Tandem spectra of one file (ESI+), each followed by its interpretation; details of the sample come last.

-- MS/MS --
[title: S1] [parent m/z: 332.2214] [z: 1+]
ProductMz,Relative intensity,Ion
175.1117,6.2,C12H15O+
195.1167,14.4,
213.1274,5.3,C15H17O+
251.1791,43.9,C19H23+ loss of CH7NO3
252.1825,4.8,
267.1740,5.0,C19H23O+ loss of CH7NO2
269.1896,100.0,C19H25O+ loss of CH5NO2
270.1928,9.8,
297.1841,16.5,C20H25O2+ loss of H2O + NH3
315.1951,43.9,C20H27O3+ loss of NH3
316.1982,4.9,
ID: Likely formula C20H26O3 ([M+NH4]+, ion C20H30NO3+). RT = 4.6 min

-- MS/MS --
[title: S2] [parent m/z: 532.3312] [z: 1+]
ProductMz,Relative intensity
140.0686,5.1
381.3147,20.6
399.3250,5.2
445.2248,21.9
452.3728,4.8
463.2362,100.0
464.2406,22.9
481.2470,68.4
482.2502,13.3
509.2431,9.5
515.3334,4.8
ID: Unassigned. RT = 4.9 min

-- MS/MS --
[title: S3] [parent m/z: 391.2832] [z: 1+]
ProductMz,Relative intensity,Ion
81.0700,13.4,C6H9+
95.0854,9.6,C7H11+
105.0698,8.8,C8H9+
107.0855,10.1,C8H11+
109.1012,9.6,C8H13+
119.0855,7.6,C9H11+
121.1011,8.6,C9H13+
133.1011,11.4,C10H13+
135.1167,11.7,C10H15+
145.1011,11.4,C11H13+
147.1168,16.3,C11H15+
159.1168,33.7,C12H15+
161.1324,19.0,C12H17+
173.1324,12.5,C13H17+
185.1324,7.4,C14H17+
199.1480,10.4,C15H19+
213.1636,10.4,C16H21+
319.2417,7.0,C24H31+ loss of H8O4
337.2520,17.4,C24H33O+ loss of 3 H2O
355.2631,100.0,C24H35O2+ loss of 2 H2O
356.2665,14.1,
373.2734,21.0,C24H37O3+ loss of H2O
ID: Likely formula C24H38O4 ([M+H]+, ion C24H39O4+). Class: Steroids and steroid derivatives. RT = 4.5 min.
Chance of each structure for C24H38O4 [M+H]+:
  CC(CCC(=O)O)C1CCC2C3CC(=O)C4CC(O)CCC4(C)C3CCC12C: 9%
  3beta,7beta-Dihydroxychol-5-en-24-oic Acid, CC(CCC(=O)O)C1CCC2C3C(O)C=C4CC(O)CCC4(C)C3CCC12C: 5%
  something else: 86%

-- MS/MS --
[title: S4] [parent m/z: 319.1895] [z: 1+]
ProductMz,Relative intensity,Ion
125.0960,5.5,C8H13O+
137.0959,4.5,C9H13O+
149.0961,11.3,C10H13O+
165.0910,100.0,C10H13O2+
166.0943,6.0,
177.0910,10.6,C11H13O2+
189.0909,8.3,C12H13O2+
191.1066,4.7,C12H15O2+
203.1066,23.5,C13H15O2+
255.1742,4.2,C18H23O+ loss of CH2O2 + H2O
273.1484,4.7,C17H21O3+ loss of C2H6O
283.1686,21.9,C19H23O2+ loss of 2 H2O
301.1793,23.4,C19H25O3+ loss of H2O
319.1901,7.6,C19H27O4+ precursor
ID: The ion is C19H27O4+. RT = 4.9 min

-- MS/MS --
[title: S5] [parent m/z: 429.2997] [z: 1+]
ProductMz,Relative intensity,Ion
81.0699,16.0,C6H9+
95.0854,30.9,C7H11+
105.0697,16.0,C8H9+
107.0855,17.2,C8H11+
109.1010,21.5,C8H13+
119.0853,18.3,C9H11+
121.1009,14.5,C9H13+
133.1009,17.2,C10H13+
143.0853,17.2,C11H11+
145.1010,27.2,C11H13+
147.1166,18.8,C11H15+
155.0852,15.6,C12H11+
157.1011,19.1,C12H13+
159.1169,21.4,C12H15+
185.1322,14.2,C14H17+
209.1326,19.3,C16H17+
267.1742,14.2,C19H23O+
294.2419,30.6,
353.2475,18.7,C24H33O2+ loss of C3H8O2
393.2776,51.7,C27H37O2+ loss of 2 H2O
411.2911,100.0,C27H39O3+ loss of H2O
412.2932,13.8,
ID: The ion is C27H41O4+. Class: Steroids and steroid derivatives. RT = 4.8 min

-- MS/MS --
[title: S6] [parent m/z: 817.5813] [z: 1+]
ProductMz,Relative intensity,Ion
81.0699,7.8,C6H9+
95.0854,6.1,C7H11+
105.0697,9.6,C8H9+
107.0853,5.7,C8H11+
121.1009,5.6,C9H13+
131.0853,5.4,C10H11+
133.1009,8.6,C10H13+
135.1166,6.7,C10H15+
145.1010,9.4,C11H13+
147.1166,10.5,C11H15+
159.1166,29.6,C12H15+
161.1322,11.7,C12H17+
173.1322,9.1,C13H17+
199.1478,7.8,C15H19+
213.1635,6.5,C16H21+
319.2413,7.2,C24H31+
337.2518,17.7,C24H33O+
355.2628,100.0,C24H35O2+
356.2661,12.7,
373.2733,59.5,C24H37O3+
374.2766,7.7,
391.2837,13.4,C24H39O4+
ID: The ion is C48H81O10+. Class: Steroids and steroid derivatives. RT = 4.7 min.
Chance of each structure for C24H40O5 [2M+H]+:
  Muricholic acid, CC(CCC(=O)O)C1CCC2C3C(O)C(O)C4CC(O)CCC4(C)C3CCC12C: 30%
  something else: 70%

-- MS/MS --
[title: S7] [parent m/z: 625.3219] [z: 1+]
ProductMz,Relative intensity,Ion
55.0548,16.1,C4H7+
83.0856,31.8,C6H11+
126.0911,36.2,C7H12NO+
289.1533,19.9,C16H21N2O3+
301.1541,29.8,C17H21N2O3+
313.1543,13.4,C18H21N2O3+
328.1660,20.0,C18H22N3O3+
329.1736,59.2,C20H25O4+
346.1920,33.3,C22H24N3O+
404.1983,18.8,
405.2029,12.2,C21H29N2O6+
414.1771,22.9,C22H26N2O6+•
415.1827,11.4,
422.2078,44.0,C24H28N3O4+
464.2180,100.0,C26H30N3O5+
465.2215,19.5,
482.2282,89.3,C26H32N3O6+
483.2318,12.3,
500.2385,63.9,C26H34N3O7+
589.3030,32.1,C33H41N4O6+ loss of 2 H2O
607.3115,24.0,C33H43N4O7+ loss of H2O
625.3231,23.1,C33H45N4O8+ precursor
ID: Likely formula C33H44N4O8 ([M+H]+, ion C33H45N4O8+). Class: Tetrapyrroles and derivatives. RT = 4.8 min

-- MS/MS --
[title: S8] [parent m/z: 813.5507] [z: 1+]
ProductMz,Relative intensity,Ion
95.0854,6.5,C7H11+
121.1008,6.7,C9H13+
133.1012,6.9,C10H13+
145.1013,8.0,C11H13+
147.1167,8.5,C11H15+
157.1007,6.1,C12H13+
159.1170,9.7,C12H15+
163.1115,6.8,C11H15O+
177.1269,6.2,C12H17O+
189.1271,9.0,C13H17O+
195.1380,7.0,C12H19O2+
211.1485,7.4,C16H19+
229.1586,8.7,C16H21O+
317.2259,9.8,C24H29+
325.2524,11.6,C23H33O+
335.2365,59.0,C24H31O+
336.2404,8.1,
343.2631,16.6,C23H35O2+
353.2476,100.0,C24H33O2+
354.2507,11.6,
371.2583,66.7,C24H35O3+
389.2686,36.5,C24H37O4+
ID: The ion is C48H77O10+. Class: Steroids and steroid derivatives. RT = 4.9 min

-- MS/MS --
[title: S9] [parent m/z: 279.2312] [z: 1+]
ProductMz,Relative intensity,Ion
55.0547,4.1,C4H7+
67.0545,71.0,C5H7+
69.0702,8.0,C5H9+
79.0544,5.7,C6H7+
81.0700,100.0,C6H9+
83.0856,6.0,C6H11+
93.0699,8.8,C7H9+
95.0855,93.4,C7H11+
107.0855,8.4,C8H11+
109.1011,32.3,C8H13+
121.1012,8.7,C9H13+
123.1167,17.4,C9H15+
131.0855,6.3,C10H11+
133.1012,4.2,C10H13+
135.1167,7.1,C10H15+
137.1324,13.9,C10H17+
147.1168,4.0,C11H15+
149.1325,5.9,C11H17+
151.1481,5.0,C11H19+
159.1168,5.1,
173.1324,11.4,
279.2311,18.7,C18H31O2+ precursor
ID: The ion is C18H31O2+. Class: Fatty Acyls. RT = 4.9 min

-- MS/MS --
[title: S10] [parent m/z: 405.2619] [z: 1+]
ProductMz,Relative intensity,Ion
93.0700,6.1,C7H9+
95.0856,5.0,C7H11+
107.0855,5.4,C8H11+
121.0647,4.5,C8H9O+
125.0961,5.6,C8H13O+
133.1013,5.1,C10H13+
157.1011,6.8,C12H13+
159.1168,5.6,C12H15+
169.1011,5.3,C13H13+
173.0959,5.8,C12H13O+
209.1327,6.6,C16H17+
227.1439,5.8,C16H19O+
293.1887,6.4,C21H25O+
311.1996,4.5,C21H27O2+ loss of C3H10O3
333.2211,23.4,C24H29O+ loss of H8O4
351.2319,34.3,C24H31O2+ loss of 3 H2O
353.2480,13.6,
369.2424,30.3,C24H33O3+ loss of 2 H2O
371.2569,12.6,
375.2508,9.9,
387.2521,9.8,C24H35O4+ loss of H2O
405.2616,100.0,C24H37O5+ precursor
ID: Likely formula C24H36O5 ([M+H]+, ion C24H37O5+). Class: Steroids and steroid derivatives. RT = 4.8 min.
Chance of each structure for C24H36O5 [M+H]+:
  7beta-hydroxy-3,12-dioxo-5beta-cholan-24-oate, CC(CCC(=O)O)C1CCC2C3C(O)CC4CC(=O)CCC4(C)C3CC(=O)C12C: 12%
  3alpha,12alpha-Dihydroxy-6-oxo-5beta-chol-7-en-24-oic Acid, CC(CCC(=O)O)C1CCC2C3=CC(=O)C4CC(O)CCC4(C)C3CC(O)C21C: 4%
  something else: 84%

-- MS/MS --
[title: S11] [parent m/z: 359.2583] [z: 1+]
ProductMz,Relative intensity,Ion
81.0701,6.4,C6H9+
95.0855,9.6,C7H11+
105.0699,6.3,C8H9+
107.0855,6.5,C8H11+
109.1013,6.0,C8H13+
119.0855,6.6,C9H11+
145.1012,6.6,C11H13+
147.1169,8.9,C11H15+
159.1168,12.2,C12H15+
171.1167,15.2,C13H15+
185.1322,5.9,C14H17+
199.1479,10.8,C15H19+
213.1277,13.8,C15H17O+
213.1630,11.2,C16H21+
231.1377,9.1,C15H19O2+
269.1894,7.5,C19H25O+ loss of C4H10O2
279.2111,6.2,C21H27+ loss of C2H8O3
281.2256,8.9,C21H29+ loss of C2H6O3
323.2368,16.3,C23H31O+ loss of 2 H2O
341.2476,100.0,C23H33O2+ loss of H2O
342.2520,10.1,
359.2581,8.2,C23H35O3+ precursor
ID: The ion is C23H35O3+. Class: Steroids and steroid derivatives. RT = 4.6 min

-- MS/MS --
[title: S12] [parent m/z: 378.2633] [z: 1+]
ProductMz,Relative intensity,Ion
81.0700,6.6,C6H9+
95.0855,9.2,C7H11+
121.1013,6.1,C9H13+
175.1120,4.9,C12H15O+
195.1171,8.9,C15H15+
251.1792,43.9,C19H23+
269.1897,100.0,C19H25O+
270.1929,15.4,
297.1825,10.7,
315.1953,72.6,C20H27O3+ loss of C2H9NO
316.1988,8.8,
337.1770,8.1,
ID: The ion is C22H36NO4+. Class: Prenol lipids. RT = 4.6 min

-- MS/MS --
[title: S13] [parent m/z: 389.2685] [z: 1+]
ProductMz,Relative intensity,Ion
81.0699,22.6,C6H9+
93.0698,19.4,C7H9+
95.0854,29.0,C7H11+
105.0698,20.3,C8H9+
107.0854,27.6,C8H11+
119.0854,20.6,C9H11+
121.1010,26.0,C9H13+
133.1010,24.4,C10H13+
135.1167,32.9,C10H15+
145.1011,28.9,C11H13+
147.1167,40.5,C11H15+
159.1167,32.5,C12H15+
161.1323,20.7,C12H17+
177.1272,20.9,C12H17O+
189.1272,27.2,C13H17O+
195.1375,19.7,C12H19O2+
325.2519,19.1,C23H33O+ loss of CH2O2 + H2O
335.2363,79.5,C24H31O+ loss of 3 H2O
343.2632,22.4,C23H35O2+ loss of CH2O2
353.2474,100.0,C24H33O2+ loss of 2 H2O
371.2579,40.0,C24H35O3+ loss of H2O
389.2685,25.0,C24H37O4+ precursor
ID: The ion is C24H37O4+. Class: Steroids and steroid derivatives. RT = 4.8 min

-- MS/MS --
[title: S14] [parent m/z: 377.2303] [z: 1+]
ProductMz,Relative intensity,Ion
67.0546,13.2,C5H7+
81.0700,18.5,C6H9+
83.0856,4.4,C6H11+
93.0699,6.5,C7H9+
95.0856,17.9,C7H11+
107.0856,4.6,C8H11+
109.1012,11.6,C8H13+
121.1012,4.8,C9H13+
123.1169,4.2,C9H15+
131.0857,3.3,C10H11+
135.1168,4.5,C10H15+
137.1325,3.6,C10H17+
149.1327,3.2,C11H17+
279.2315,12.4,C18H31O2+ loss of C2H3NaO3
315.1920,3.5,C18H28NaO3+ loss of C2H6O2
358.2720,11.6,
359.2195,52.1,C20H32NaO4+ loss of H2O
359.2674,2.5,
360.2249,4.8,
377.2305,100.0,C20H34NaO5+ precursor
ID: Likely formula C20H34O5 ([M+Na]+, ion C20H34NaO5+). RT = 4.7 min.
Chance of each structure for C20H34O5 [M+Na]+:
  dinoprost, CCCCCC(O)C=CC1C(O)CC(O)C1CC=CCCCC(=O)O: 30%
  5-F2c-IsoP, CCCCCC=CCC1C(O)CC(O)C1C=CC(O)CCCC(=O)O: 6%
  something else: 64%

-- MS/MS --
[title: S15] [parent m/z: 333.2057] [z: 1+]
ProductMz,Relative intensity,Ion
81.0701,57.7,C6H9+
93.0698,25.1,C7H9+
95.0855,50.2,C7H11+
107.0855,32.6,C8H11+
109.1013,60.6,C8H13+
121.1013,25.4,C9H13+
123.1165,19.0,C9H15+
131.0853,19.4,C10H11+
133.1012,16.1,C10H13+
137.0596,17.5,C8H9O2+
147.1162,18.9,C11H15+
153.0910,18.4,C9H13O2+
167.0708,32.9,C9H11O3+
211.1476,17.8,C16H19+
241.1949,21.7,C18H25+ loss of C2H4O4
269.1896,50.0,C19H25O+ loss of CH2O2 + H2O
279.2315,55.9,
283.0596,63.3,
287.2001,100.0,C19H27O2+ loss of CH2O2
301.0693,40.0,
315.1952,59.4,C20H27O3+ loss of H2O
333.2054,77.2,C20H29O4+ precursor
ID: Likely formula C20H28O4 ([M+H]+, ion C20H29O4+). RT = 4.7 min.
Chance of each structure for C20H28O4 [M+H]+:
  C=C1C(=O)C23CCC4C(C)(C(=O)O)CCCC4(C)C2CCC1(O)C3: 6%
  CC(C)(O)c1ccc2c(c1)C(O)CC1C(C)(C(=O)O)CCCC21C: 6%
  9-Hydroxy-15-oxokaur-16-en-19-oic acid, C=C1C(=O)C23CCC4C(C)(C(=O)O)CCCC4(C)C2(O)CCC1C3: 6%
  C=C1C(=O)C23CCC4C(C)(C(=O)O)CCCC4(C)C2C(O)CC1C3: 4%
  CC1(C(=O)O)CCCC2(C)C3CCC4(O)CC3(C=C4C=O)CCC12: 3%
  something else: 75%

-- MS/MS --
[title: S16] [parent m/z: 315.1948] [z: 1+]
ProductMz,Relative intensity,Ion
95.0854,4.6,C7H11+
175.1116,10.7,C12H15O+
189.1272,6.5,C13H17O+
195.1166,28.4,C15H15+
209.1323,6.4,C16H17+
213.1271,7.4,C15H17O+
223.1479,5.2,C17H19+ loss of C3H8O3
251.1790,59.1,C19H23+ loss of CH2O2 + H2O
252.1824,6.2,
269.1894,100.0,C19H25O+ loss of CH2O2
270.1928,10.9,
279.1736,4.0,C20H23O+ loss of 2 H2O
297.1839,10.4,C20H25O2+ loss of H2O
315.1949,11.2,C20H27O3+ precursor
ID: The ion is C20H27O3+. Class: Prenol lipids. RT = 4.6 min

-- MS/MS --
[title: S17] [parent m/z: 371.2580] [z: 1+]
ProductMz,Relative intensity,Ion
81.0700,9.7,C6H9+
95.0854,12.5,C7H11+
105.0698,8.6,C8H9+
107.0854,12.1,C8H11+
119.0854,14.4,C9H11+
121.1012,9.9,C9H13+
131.0855,8.5,C10H11+
133.1012,15.2,C10H13+
145.1010,12.0,C11H13+
147.1168,11.2,C11H15+
157.1011,14.3,C12H13+
159.1169,16.8,C12H15+
175.1118,9.8,C12H15O+
177.1274,11.7,C12H17O+
211.1480,14.9,C16H19+
229.1588,12.0,C16H21O+
277.1944,8.5,C21H25+ loss of C3H10O3
317.2265,10.6,C24H29+ loss of 3 H2O
335.2366,58.9,C24H31O+ loss of 2 H2O
353.2475,100.0,C24H33O2+ loss of H2O
354.2507,11.1,
371.2581,62.3,C24H35O3+ precursor
ID: The ion is C24H35O3+. May be an in-source fragment. RT = 4.9 min

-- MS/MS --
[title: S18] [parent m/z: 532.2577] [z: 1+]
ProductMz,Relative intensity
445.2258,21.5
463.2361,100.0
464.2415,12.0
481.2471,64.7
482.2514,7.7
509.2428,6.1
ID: No confident match or formula. RT = 4.9 min

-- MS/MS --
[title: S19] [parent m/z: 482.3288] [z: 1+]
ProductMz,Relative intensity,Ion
75.0265,100.0,C3H7S+
92.0528,29.3,C3H10NS+
107.0857,6.5,C8H11+
121.1014,5.7,C9H13+
133.1011,7.6,C10H13+
135.1171,6.3,C10H15+
147.1172,6.5,C11H15+
159.1169,12.2,C12H15+
161.1325,6.0,C12H17+
174.0948,13.5,C8H16NOS+
199.1479,6.5,C15H19+
209.1324,6.0,C16H17+
213.1635,12.5,C16H21+
225.1647,6.5,C17H21+
231.1742,6.4,C16H23O+
319.2422,8.8,C24H31+
337.2527,17.9,C24H33O+
355.2622,6.8,C24H35O2+
428.2984,35.2,C27H42NOS+ loss of 3 H2O
429.3026,6.8,
446.3088,40.5,C27H44NO2S+ loss of 2 H2O
447.3071,6.2,
ID: Likely formula C27H47NO4S ([M+H]+, ion C27H48NO4S+). Class: Steroids and steroid derivatives. RT = 4.6 min.
Chance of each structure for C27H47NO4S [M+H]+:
  CSCCNC(=O)CCC(C)C1CCC2C3C(O)CC4CC(O)CCC4(C)C3CC(O)C12C: 45%
  CSCCNC(=O)CCC(C)C1CCC2C3C(O)C(O)C4CC(O)CCC4(C)C3CCC12C: 14%
  CSCCNC(=O)CCC(C)C1C(O)CC2C3C(O)CC4CC(O)CCC4(C)C3CCC21C (in silico): 3%
  something else: 38%

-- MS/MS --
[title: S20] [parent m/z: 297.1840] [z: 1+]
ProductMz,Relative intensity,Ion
67.0546,10.9,C5H7+
69.0702,5.8,C5H9+
81.0700,19.8,C6H9+
93.0699,12.9,C7H9+
95.0855,20.9,C7H11+
107.0857,10.4,C8H11+
109.1013,8.7,C8H13+
119.0854,6.8,C9H11+
121.1010,9.8,C9H13+
131.0853,10.4,C10H11+
133.1011,7.1,C10H13+
145.1012,63.2,C11H13+
157.1013,6.3,C12H13+
169.1008,5.9,C13H13+
195.1167,26.0,C15H15+
209.1327,14.2,C16H17+ loss of C4H8O2
236.1565,19.4,C18H20+•
237.1636,6.8,C18H21+ loss of C2H4O2
251.1792,41.1,C19H23+ loss of CH2O2
279.2310,12.9,
282.1606,11.8,C19H22O2+•
297.1843,100.0,C20H25O2+ precursor
ID: The ion is C20H25O2+. Class: Prenol lipids. RT = 4.6 min

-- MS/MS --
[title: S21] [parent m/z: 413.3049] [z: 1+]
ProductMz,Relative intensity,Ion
69.0703,22.1,C5H9+
81.0700,34.0,C6H9+
93.0701,33.5,C7H9+
95.0854,35.5,C7H11+
107.0855,29.8,C8H11+
109.1013,11.0,C8H13+
119.0858,23.1,C9H11+
121.1014,24.4,C9H13+
123.1169,11.4,C9H15+
133.1015,32.1,C10H13+
135.1172,22.1,C10H15+
145.1012,17.6,C11H13+
147.1170,26.9,C11H15+
157.1016,24.6,C12H13+
159.1168,21.8,C12H15+
171.1172,21.0,C13H15+
213.1642,18.8,C16H21+
253.1954,25.7,C19H25+
294.2419,52.9,
295.2453,30.2,
395.2946,100.0,C27H39O2+ loss of H2O
413.3069,30.9,C27H41O3+ precursor
ID: The ion is C27H41O3+. RT = 4.8 min.
Chance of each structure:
  Calcipotriol, C=C1C(=CC=C2CCCC3(C)C2CCC3C(C)C=CC(O)C2CC2)CC(O)CC1O as [M+H]+: 6%
  CC(CCC(O)C(C)C(=O)O)C1CCC2C3C(O)C=C4CC(O)CCC4(C)C3CCC12C as [M+H-2H2O]+: 5%
  CC(CCCC(C)(O)C(=O)O)C1CCC2C3C(O)C=C4CC(O)CCC4(C)C3CCC12C as [M+H-2H2O]+: 4%
  CC(CCC(O)(O)C(C)C(=O)O)C1CCC2C3CC=C4CC(O)CCC4(C)C3CCC12C as [M+H-2H2O]+: 3%
  something else: 82%

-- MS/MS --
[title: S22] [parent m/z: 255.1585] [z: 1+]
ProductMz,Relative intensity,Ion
57.0703,6.7,C4H9+
95.0854,5.5,C7H11+
107.0854,4.6,C8H11+
109.1011,17.5,C8H13+
125.0959,5.3,C8H13O+
135.0806,4.6,C9H11O+
137.0963,6.4,C9H13O+
139.0752,12.0,C8H11O2+
149.1324,10.4,C11H17+
151.1481,10.3,C11H19+
167.1429,8.9,C11H19O+ loss of C3H4O3
191.1428,4.1,C13H19O+ loss of CH2O2 + H2O
195.1379,100.0,C12H19O2+ loss of C2H4O2
196.1410,5.8,
255.1577,10.1,C14H23O4+ precursor
ID: The ion is C14H23O4+. RT = 4.8 min

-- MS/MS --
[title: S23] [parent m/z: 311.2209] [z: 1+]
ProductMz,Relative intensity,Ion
67.0546,28.7,C5H7+
71.0859,43.8,C5H11+
81.0701,31.3,C6H9+
93.0700,39.5,C7H9+
95.0857,41.1,C7H11+
99.0805,40.3,C6H11O+
107.0857,13.3,C8H11+
109.1011,38.4,C8H13+
119.0855,28.1,C9H11+
131.0856,14.2,C10H11+
133.1012,26.7,C10H13+
135.1173,11.6,C10H15+
137.0963,23.3,C9H13O+
139.1117,39.9,C9H15O+
151.1121,38.8,C10H15O+
156.0113,26.2,
156.0772,23.2,
161.0965,21.0,C11H13O+
177.1273,26.0,C12H17O+
275.1996,40.2,C18H27O2+ loss of 2 H2O
293.2108,100.0,C18H29O3+ loss of H2O
311.2198,41.5,C18H31O4+ precursor
ID: The ion is C18H31O4+. RT = 4.7 min

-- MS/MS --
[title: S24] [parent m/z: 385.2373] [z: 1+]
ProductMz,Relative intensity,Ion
95.0856,3.0,C7H11+
97.0647,2.5,C6H9O+
107.0855,2.5,C8H11+
145.1009,2.4,C11H13+
147.1169,2.7,C11H15+
155.0854,4.4,C12H11+
173.0960,8.7,C12H13O+
183.1168,2.9,C14H15+
193.1010,2.8,C15H13+
195.1169,3.5,C15H15+
207.1169,5.0,C16H15+
209.1324,2.8,C16H17+
216.1146,8.4,C14H16O2+•
221.1326,2.9,C17H17+
225.1273,3.0,C16H17O+
266.1658,4.2,C19H22O+•
309.1841,3.5,C21H25O2+ loss of C3H8O2
323.2000,5.7,C22H27O2+ loss of C2H6O2
349.2166,3.3,C24H29O2+ loss of 2 H2O
367.2268,24.7,C24H31O3+ loss of H2O
368.2299,3.4,
385.2373,100.0,C24H33O4+ precursor
ID: The ion is C24H33O4+. RT = 4.9 min

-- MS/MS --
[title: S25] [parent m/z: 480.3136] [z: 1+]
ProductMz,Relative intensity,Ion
69.0338,8.0,C4H5O+
75.0265,100.0,C3H7S+
92.0528,28.2,C3H10NS+
145.1011,5.0,C11H13+
197.1322,5.6,C15H17+
199.1479,4.8,C15H19+
209.1325,7.3,C16H17+
227.1433,7.2,C16H19O+
235.1483,5.1,C18H19+
243.1378,15.1,C16H19O2+
253.1584,5.8,C18H21O+
307.2413,16.7,
317.1795,11.0,C16H29O4S+
317.2262,15.1,C24H29+
335.1897,24.2,C19H29NO2S+•
335.2371,31.2,C24H31O+
353.2012,5.8,
353.2482,25.1,C24H33O2+
426.2820,12.0,C27H40NOS+ loss of 3 H2O
444.2927,19.4,C27H42NO2S+ loss of 2 H2O
462.3033,21.2,C27H44NO3S+ loss of H2O
480.3142,43.4,C27H46NO4S+ precursor
ID: The ion is C27H46NO4S+. Class: Steroids and steroid derivatives. RT = 4.9 min

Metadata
Sample origin: Mus musculus
Acquired on: Q Exactive
Preparation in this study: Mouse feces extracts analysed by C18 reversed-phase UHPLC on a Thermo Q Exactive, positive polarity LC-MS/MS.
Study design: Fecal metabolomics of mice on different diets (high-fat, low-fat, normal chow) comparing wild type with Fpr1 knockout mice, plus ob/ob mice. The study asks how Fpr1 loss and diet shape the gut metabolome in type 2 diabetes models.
Run details: genotype: wild type; material: feces; medium: high-fat diet
Title: SEED - Fpr1
Tags: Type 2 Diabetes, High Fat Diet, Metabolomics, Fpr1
